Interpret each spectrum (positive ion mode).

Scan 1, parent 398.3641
strong (>30%): 95.0856 [C7H11+] 109.1013 [C8H13+] 123.1169 [C9H15+] 151.1483 [C11H19+] 363.3261 [C24H43O2+ loss of H2O + NH3] 381.3368 [C24H45O3+ loss of NH3]
medium (5-30%): 81.0701 [C6H9+] 83.0857 [C6H11+] 97.1013 [C7H13+] 111.0806 [C7H11O+] 111.1169 [C8H15+] 121.1014 [C9H13+] 137.0962 [C9H13O+] 137.1326 [C10H17+] 149.1327 [C11H17+] 163.1485 [C12H19+] 191.1796 [C14H23+] 345.3151 [C24H41O+ loss of 2 H2O + NH3]
What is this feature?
The ion is C24H48NO3+. (p = 1.00). Elutes at 5.7 min.

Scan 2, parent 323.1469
strong (>30%): 323.1470 [C15H24NaO6+ (precursor)]
medium (5-30%): 235.1307 [C12H20NaO3+ loss of C3H4O3] 265.1050 [C12H18NaO5+ loss of C3H6O] 300.0628
weak (<5%): 123.0417 123.0804 137.0576 [C6H10NaO2+] 177.0888 [C9H14NaO2+] 179.0682 [C8H12NaO3+] 191.0677 [C9H12NaO3+] 193.0841 [C9H14NaO3+] 205.0836 [C10H14NaO3+] 209.0786 [C9H14NaO4+] 219.0995 [C11H16NaO3+] 223.0945 [C10H16NaO4+] 237.1100 [C11H18NaO4+ loss of C4H6O2] 277.1427 [C14H22NaO4+ loss of CH2O2] 284.0310
Best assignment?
Likely formula C15H24O6 ([M+Na]+, ion C15H24NaO6+). (p = 0.92). Elutes at 5.7 min.

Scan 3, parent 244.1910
strong (>30%): 79.0545 [C6H7+] 81.0701 [C6H9+] 83.0857 [C6H11+] 93.0700 [C7H9+] 95.0856 [C7H11+] 97.1013 [C7H13+] 107.0856 [C8H11+] 121.1013 [C9H13+] 131.0857 [C10H11+] 163.1483 [C12H19+ loss of CH7NO3] 181.1588 [C12H21O+ loss of CH5NO2] 226.1805 [C13H24NO2+ loss of H2O]
medium (5-30%): 91.0544 [C7H7+] 97.0649 [C6H9O+] 111.0805 [C7H11O+] 173.1327 [C13H17+ loss of H9NO3] 209.1540 [C13H21O2+ loss of H2O + NH3] 244.1909 [C13H26NO3+ (precursor)]
What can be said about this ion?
The ion is C13H26NO3+. (p = 1.00). Elutes at 5.8 min.

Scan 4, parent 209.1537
strong (>30%): 81.0701 [C6H9+] 93.0700 [C7H9+] 95.0856 [C7H11+] 107.0856 [C8H11+] 173.1327 [C13H17+ loss of 2 H2O] 209.1540 [C13H21O2+ (precursor)]
medium (5-30%): 79.0545 [C6H7+] 91.0543 [C7H7+] 97.0649 [C6H9O+] 109.1013 [C8H13+] 114.0914 121.1011 [C9H13+ loss of C4H8O2] 131.0856 [C10H11+ loss of C3H10O2] 147.1168 [C11H15+ loss of C2H6O2] 149.0963 [C10H13O+ loss of C3H8O] 149.1325 [C11H17+ loss of C2H4O2] 163.1482 [C12H19+ loss of CH2O2] 191.1433 [C13H19O+ loss of H2O]
Best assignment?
The ion is C13H21O2+. (p = 1.00) May be an in-source fragment of scan 3. Elutes at 5.8 min.

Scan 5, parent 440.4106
strong (>30%): 95.0856 [C7H11+] 109.1014 [C8H13+] 123.1170 [C9H15+] 151.1484 [C11H19+] 405.3736 [C27H49O2+ loss of H2O + NH3] 423.3842 [C27H51O3+ loss of NH3]
medium (5-30%): 81.0702 [C6H9+] 83.0858 [C6H11+] 97.1013 [C7H13+] 111.0806 [C7H11O+] 111.1170 [C8H15+] 121.1012 [C9H13+] 135.1168 [C10H15+] 137.0963 [C9H13O+] 137.1326 [C10H17+] 149.1329 [C11H17+] 163.1482 [C12H19+] 387.3633 [C27H47O+ loss of 2 H2O + NH3]
Best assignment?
The ion is C27H54NO3+. (p = 0.98). Elutes at 5.8 min.

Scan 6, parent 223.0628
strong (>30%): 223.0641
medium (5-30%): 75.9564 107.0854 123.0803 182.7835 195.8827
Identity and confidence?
No confident match or formula. Elutes at 5.9 min.

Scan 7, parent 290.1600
strong (>30%): 97.0649 [C6H9O+] 101.0599 [C5H9O2+] 123.0805 169.0861 [C9H13O3+]
medium (5-30%): 95.0856 [C7H11+] 99.0441 [C5H7O2+] 99.0805 [C6H11O+] 109.0649 [C7H9O+] 111.0441 [C6H7O2+] 113.0599 [C6H9O2+] 127.0756 [C7H11O2+] 137.0962 [C9H13O+] 139.1116 [C9H15O+] 141.0912 [C8H13O2+] 167.1066 [C10H15O2+] 185.1174 [C10H17O3+] 227.1281 [C12H19O4+ loss of CH5NO2] 273.1337 [C13H21O6+ loss of NH3]
Identity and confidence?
The ion is C13H24NO6+. (p = 0.98). Elutes at 6.0 min.

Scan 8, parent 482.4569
strong (>30%): 95.0856 [C7H11+] 97.1014 [C7H13+] 109.1014 [C8H13+] 123.1169 [C9H15+] 151.1483 [C11H19+] 447.4204 [C30H55O2+ loss of H2O + NH3] 465.4305 [C30H57O3+ loss of NH3]
medium (5-30%): 81.0703 [C6H9+] 83.0857 [C6H11+] 97.0650 [C6H9O+] 111.0806 [C7H11O+] 111.1170 [C8H15+] 121.1015 [C9H13+] 125.1325 [C9H17+] 137.1325 [C10H17+] 139.1119 [C9H15O+] 163.1483 [C12H19+] 429.4091 [C30H53O+ loss of 2 H2O + NH3]
Identity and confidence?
The ion is C30H60NO3+. (p = 0.99). Elutes at 6.1 min.

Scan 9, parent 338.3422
strong (>30%): 81.0701 [C6H9+] 83.0858 [C6H11+] 95.0856 [C7H11+] 97.1013 [C7H13+] 303.3049 [C22H39+ loss of H2O + NH3] 321.3155 [C22H41O+ loss of NH3] 338.3422 [C22H44NO+ (precursor)]
medium (5-30%): 85.1014 [C6H13+] 100.0758 [C5H10NO+] 107.0857 [C8H11+] 109.1013 [C8H13+] 111.0806 [C7H11O+] 111.1169 [C8H15+] 114.0915 [C6H12NO+] 121.1013 [C9H13+] 123.1169 [C9H15+] 135.1169 [C10H15+] 149.1327 [C11H17+]
Identity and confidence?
Likely formula C22H43NO ([M+H]+, ion C22H44NO+). Class: Fatty Acyls. (p = 0.97). Elutes at 6.2 min.

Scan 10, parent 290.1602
strong (>30%): 97.0649 [C6H9O+] 101.0598 [C5H9O2+] 123.0805 169.0861 [C9H13O3+]
medium (5-30%): 95.0855 [C7H11+] 99.0441 [C5H7O2+] 109.0648 [C7H9O+] 111.0442 [C6H7O2+] 113.0595 [C6H9O2+] 121.1010 [C9H13+] 127.0754 [C7H11O2+] 137.0959 [C9H13O+] 139.1118 [C9H15O+] 141.0907 [C8H13O2+] 167.1070 [C10H15O2+] 227.1277 [C12H19O4+ loss of CH5NO2] 255.1221 [C13H19O5+ loss of H2O + NH3] 273.1346 [C13H21O6+ loss of NH3]
Which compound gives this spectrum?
The ion is C13H24NO6+. (p = 0.98). Elutes at 7.2 min.

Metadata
MS platform: Q Exactive
Run details: run type: blank
Project: Bacterial inhibitory zone exp 20190118
